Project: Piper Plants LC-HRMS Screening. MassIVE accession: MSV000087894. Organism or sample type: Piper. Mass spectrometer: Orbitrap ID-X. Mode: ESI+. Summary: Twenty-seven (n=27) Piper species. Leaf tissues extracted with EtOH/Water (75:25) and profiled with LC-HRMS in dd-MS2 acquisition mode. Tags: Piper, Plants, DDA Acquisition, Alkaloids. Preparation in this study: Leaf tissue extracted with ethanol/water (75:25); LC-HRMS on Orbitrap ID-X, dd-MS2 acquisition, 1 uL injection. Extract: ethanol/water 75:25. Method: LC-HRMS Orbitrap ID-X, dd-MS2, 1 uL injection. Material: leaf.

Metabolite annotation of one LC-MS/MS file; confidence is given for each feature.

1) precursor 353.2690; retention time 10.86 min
strong (>30%): 67.054 [C5H7+] 79.054 [C6H7+] 81.070 [C6H9+] 93.070 [C7H9+] 95.085 [C7H11+] 107.086 [C8H11+] 109.101 [C8H13+] 121.101 [C9H13+] 135.117 [C10H15+] 177.092 [C11H13O2+ (loss of C10H24O2)]
Lipid MG 18:3 (C21H36O4, [M+H]+); chains and positions are not fixed.

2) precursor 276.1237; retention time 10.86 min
strong (>30%): 98.060 [C5H8NO+ (loss of C10H10O3)] 190.026 [C10H6O4+•] 205.050 [C11H9O4+ (loss of C4H9N)]
medium (5-30%): 70.065 [C4H8N+] 147.044 [C9H7O2+ (loss of C6H11NO2)] 162.031 175.039 [C10H7O3+ (loss of C5H11NO)] 208.883
weak (<5%): 180.888
Ion C15H18NO4+, likely [M+H]+ of C15H17NO4; structure open.
Possible structures for C15H17NO4 [M+H]+ (probability): COc1cc2c(cc1C=CC(=O)N1CCCC1)OCO2 49% | COc1cc(C=CC(=O)N2CCCC2)cc2c1OCO2 5% | not listed 46%

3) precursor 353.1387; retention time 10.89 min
strong (>30%): 135.044 [C8H7O2+] 149.060 [C9H9O2+] 175.039 [C10H7O3+ (loss of C11H14O2)] 177.091 [C11H13O2+ (loss of C10H8O3)]
medium (5-30%): 121.065 [C8H9O+] 145.065 [C10H9O+] 146.073 [C10H10O+•] 151.075 [C9H11O2+] 163.039 [C9H7O3+ (loss of C12H14O2)] 303.102 [C20H15O3+ (loss of CH6O2)]
Ion formula C21H21O5+; adduct and structure open.

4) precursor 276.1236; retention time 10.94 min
strong (>30%): 98.060 [C5H8NO+ (loss of C10H10O3)] 190.026 [C10H6O4+•] 205.050 [C11H9O4+ (loss of C4H9N)]
medium (5-30%): 70.065 [C4H8N+] 97.065 [C6H9O+ (loss of C9H9NO3)] 147.044 [C9H7O2+ (loss of C6H11NO2)] 152.144 162.031 175.039 [C10H7O3+ (loss of C5H11NO)] 180.888
Ion C15H18NO4+, likely [M+H]+ of C15H17NO4; structure open.
Possible structures for C15H17NO4 [M+H]+ (probability): COc1cc2c(cc1C=CC(=O)N1CCCC1)OCO2 49% | COc1cc(C=CC(=O)N2CCCC2)cc2c1OCO2 5% | not listed 46%

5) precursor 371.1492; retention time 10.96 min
strong (>30%): 131.049 [C9H7O+] 161.059 [C10H9O2+]
medium (5-30%): 68.062 103.054 [C8H7+] 135.044 [C8H7O2+] 136.047 167.130 288.083 328.187
weak (<5%): 274.066
Ion formula C21H23O6+; adduct and structure open.

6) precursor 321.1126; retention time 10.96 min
strong (>30%): 131.049 [C9H7O+ (loss of C11H10O3)] 135.044 [C8H7O2+ (loss of C12H10O2)] 149.060 [C9H9O2+ (loss of C11H8O2)] 161.060 [C10H9O2+ (loss of C10H8O2)]
medium (5-30%): 173.060 [C11H9O2+ (loss of C9H8O2)] 185.060 [C12H9O2+ (loss of C8H8O2)] 233.095 [C17H13O+ (loss of C3H4O3)]
weak (<5%): 263.108
Ion formula C20H17O4+; adduct and structure open.

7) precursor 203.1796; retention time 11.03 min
strong (>30%): 67.054 [C5H7+ (loss of C10H16)] 81.070 [C6H9+ (loss of C9H14)] 93.070 [C7H9+ (loss of C8H14)] 95.085 [C7H11+ (loss of C8H12)] 105.070 [C8H9+ (loss of C7H14)] 107.085 [C8H11+ (loss of C7H12)] 109.101 [C8H13+ (loss of C7H10)] 119.085 [C9H11+ (loss of C6H12)] 133.101 [C10H13+ (loss of C5H10)] 147.117 [C11H15+ (loss of C4H8)]
Ion formula C15H23+; adduct and structure open.

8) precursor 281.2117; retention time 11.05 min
strong (>30%): 69.070 [C5H9+] 81.070 [C6H9+] 95.085 [C7H11+ (loss of C10H18O3)] 107.085 [C8H11+ (loss of C9H18O3)]
medium (5-30%): 79.054 [C6H7+] 93.070 [C7H9+ (loss of C10H20O3)] 105.070 [C8H9+ (loss of C9H20O3)] 109.101 [C8H13+ (loss of C9H16O3)] 119.085 [C9H11+ (loss of C8H18O3)] 147.117 [C11H15+ (loss of C6H14O3)]
Ion formula C17H29O3+; adduct and structure open.

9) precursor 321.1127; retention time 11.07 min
strong (>30%): 131.049 [C9H7O+ (loss of C11H10O3)] 135.044 [C8H7O2+ (loss of C12H10O2)] 149.060 [C9H9O2+ (loss of C11H8O2)] 161.060 [C10H9O2+ (loss of C10H8O2)]
medium (5-30%): 103.054 [C8H7+] 173.060 [C11H9O2+ (loss of C9H8O2)] 185.060 [C12H9O2+ (loss of C8H8O2)] 233.096 [C17H13O+ (loss of C3H4O3)]
weak (<5%): 91.054 [C7H7+] 291.103
Ion formula C20H17O4+; adduct and structure open.

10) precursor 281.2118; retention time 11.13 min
strong (>30%): 69.070 [C5H9+] 81.070 [C6H9+] 95.085 [C7H11+ (loss of C10H18O3)] 107.085 [C8H11+ (loss of C9H18O3)]
medium (5-30%): 79.054 [C6H7+] 93.070 [C7H9+ (loss of C10H20O3)] 105.070 [C8H9+ (loss of C9H20O3)] 109.101 [C8H13+ (loss of C9H16O3)] 119.085 [C9H11+ (loss of C8H18O3)] 121.101 [C9H13+ (loss of C8H16O3)]
Ion formula C17H29O3+; adduct and structure open.

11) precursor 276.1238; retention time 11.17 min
strong (>30%): 98.060 [C5H8NO+ (loss of C10H10O3)] 190.026 [C10H6O4+•] 205.050 [C11H9O4+ (loss of C4H9N)]
medium (5-30%): 70.065 [C4H8N+] 119.049 [C8H7O+ (loss of C7H11NO3)] 147.044 [C9H7O2+ (loss of C6H11NO2)] 162.031 175.039 [C10H7O3+ (loss of C5H11NO)] 180.889
weak (<5%): 205.122 [C13H17O2+ (loss of C2HNO2)]
Ion C15H18NO4+, likely [M+H]+ of C15H17NO4; structure open.
Possible structures for C15H17NO4 [M+H]+ (probability): COc1cc2c(cc1C=CC(=O)N1CCCC1)OCO2 49% | COc1cc(C=CC(=O)N2CCCC2)cc2c1OCO2 5% | not listed 46%

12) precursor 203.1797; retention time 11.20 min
strong (>30%): 67.054 [C5H7+ (loss of C10H16)] 81.070 [C6H9+ (loss of C9H14)] 93.070 [C7H9+ (loss of C8H14)] 95.085 [C7H11+ (loss of C8H12)] 105.070 [C8H9+ (loss of C7H14)] 107.085 [C8H11+ (loss of C7H12)] 109.101 [C8H13+ (loss of C7H10)] 119.085 [C9H11+ (loss of C6H12)] 133.101 [C10H13+ (loss of C5H10)] 147.117 [C11H15+ (loss of C4H8)]
Ion formula C15H23+; adduct and structure open.

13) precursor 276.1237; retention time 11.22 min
strong (>30%): 98.060 [C5H8NO+ (loss of C10H10O3)] 190.026 [C10H6O4+•] 205.050 [C11H9O4+ (loss of C4H9N)]
medium (5-30%): 70.065 [C4H8N+] 147.044 [C9H7O2+ (loss of C6H11NO2)] 162.031 175.039 [C10H7O3+ (loss of C5H11NO)]
Ion C15H18NO4+, likely [M+H]+ of C15H17NO4; structure open.
Possible structures for C15H17NO4 [M+H]+ (probability): COc1cc2c(cc1C=CC(=O)N1CCCC1)OCO2 49% | COc1cc(C=CC(=O)N2CCCC2)cc2c1OCO2 5% | not listed 46%

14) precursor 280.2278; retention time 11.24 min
strong (>30%): 81.070 [C6H9+ (loss of C11H21NO2)] 93.070 [C7H9+ (loss of C10H21NO2)] 95.085 [C7H11+ (loss of C10H19NO2)] 107.085 [C8H11+ (loss of C9H19NO2)] 109.101 [C8H13+ (loss of C9H17NO2)]
medium (5-30%): 67.054 [C5H7+] 69.070 [C5H9+] 72.081 [C4H10N+] 105.070 [C8H9+ (loss of C9H21NO2)] 121.101 [C9H13+ (loss of C8H17NO2)]
Level 3: related to the [M+H]+ ion of Sclareolide, CC1(C)CCCC2(C)C1CCC1(C)OC(=O)CC12, with +CH3N (+29.0265 Da). So [M+H]+ of C17H29NO2. The formula is firmer than the structure.

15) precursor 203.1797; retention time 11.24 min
strong (>30%): 67.054 [C5H7+ (loss of C10H16)] 81.070 [C6H9+ (loss of C9H14)] 93.070 [C7H9+ (loss of C8H14)] 95.085 [C7H11+ (loss of C8H12)] 105.070 [C8H9+ (loss of C7H14)] 107.086 [C8H11+ (loss of C7H12)] 109.101 [C8H13+ (loss of C7H10)] 119.086 [C9H11+ (loss of C6H12)] 133.101 [C10H13+ (loss of C5H10)] 147.117 [C11H15+ (loss of C4H8)]
Ion formula C15H23+; adduct and structure open.

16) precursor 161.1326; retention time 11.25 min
strong (>30%): 105.070 [C8H9+ (loss of C4H8)] 119.085 [C9H11+ (loss of C3H6)]
medium (5-30%): 78.930 79.054 [C6H7+ (loss of C6H10)] 91.054 [C7H7+ (loss of C5H10)] 96.941 117.070 [C9H9+ (loss of C3H8)]
weak (<5%): 81.070 [C6H9+ (loss of C6H8)] 133.101 [C10H13+ (loss of C2H4)] 146.084
Ion formula C12H17+; adduct and structure open. Likely class: Benzene and substituted derivatives.

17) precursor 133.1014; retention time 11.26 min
strong (>30%): 91.054 [C7H7+ (loss of C3H6)] 105.070 [C8H9+ (loss of C2H4)] 117.959
medium (5-30%): 55.054 [C4H7+ (loss of C6H6)] 79.054 [C6H7+ (loss of C4H6)] 89.002 95.049 117.070 [C9H9+ (loss of CH4)] 118.960 133.101 [C10H13+ precursor]
Ion formula C10H13+; adduct and structure open. Possibly an in-source product of 12.

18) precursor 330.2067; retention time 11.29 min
strong (>30%): 135.044 [C8H7O2+ (loss of C12H21NO)]
medium (5-30%): 67.054 [C5H7+] 74.096 [C4H12N+] 131.049 [C9H7O+ (loss of C11H21NO2)] 161.059 [C10H9O2+ (loss of C10H19NO)] 199.112 [C14H15O+ (loss of C6H13NO2)] 229.123 [C15H17O2+ (loss of C5H11NO)]
Ion formula C20H28NO3+; adduct and structure open. Likely class: Benzodioxoles.

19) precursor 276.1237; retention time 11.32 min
strong (>30%): 98.060 [C5H8NO+ (loss of C10H10O3)] 190.026 [C10H6O4+•] 205.050 [C11H9O4+ (loss of C4H9N)]
medium (5-30%): 70.065 [C4H8N+] 147.044 [C9H7O2+ (loss of C6H11NO2)] 162.032 175.039 [C10H7O3+ (loss of C5H11NO)] 205.072
weak (<5%): 180.889 208.883
Ion C15H18NO4+, likely [M+H]+ of C15H17NO4; structure open.
Possible structures for C15H17NO4 [M+H]+ (probability): COc1cc2c(cc1C=CC(=O)N1CCCC1)OCO2 49% | COc1cc(C=CC(=O)N2CCCC2)cc2c1OCO2 5% | not listed 46%

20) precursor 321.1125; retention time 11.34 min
strong (>30%): 131.049 [C9H7O+ (loss of C11H10O3)] 135.044 [C8H7O2+ (loss of C12H10O2)] 149.060 [C9H9O2+ (loss of C11H8O2)] 161.060 [C10H9O2+ (loss of C10H8O2)]
medium (5-30%): 91.054 [C7H7+] 103.054 [C8H7+] 173.060 [C11H9O2+ (loss of C9H8O2)] 185.059 [C12H9O2+ (loss of C8H8O2)] 233.097
weak (<5%): 72.081
Ion formula C20H17O4+; adduct and structure open.
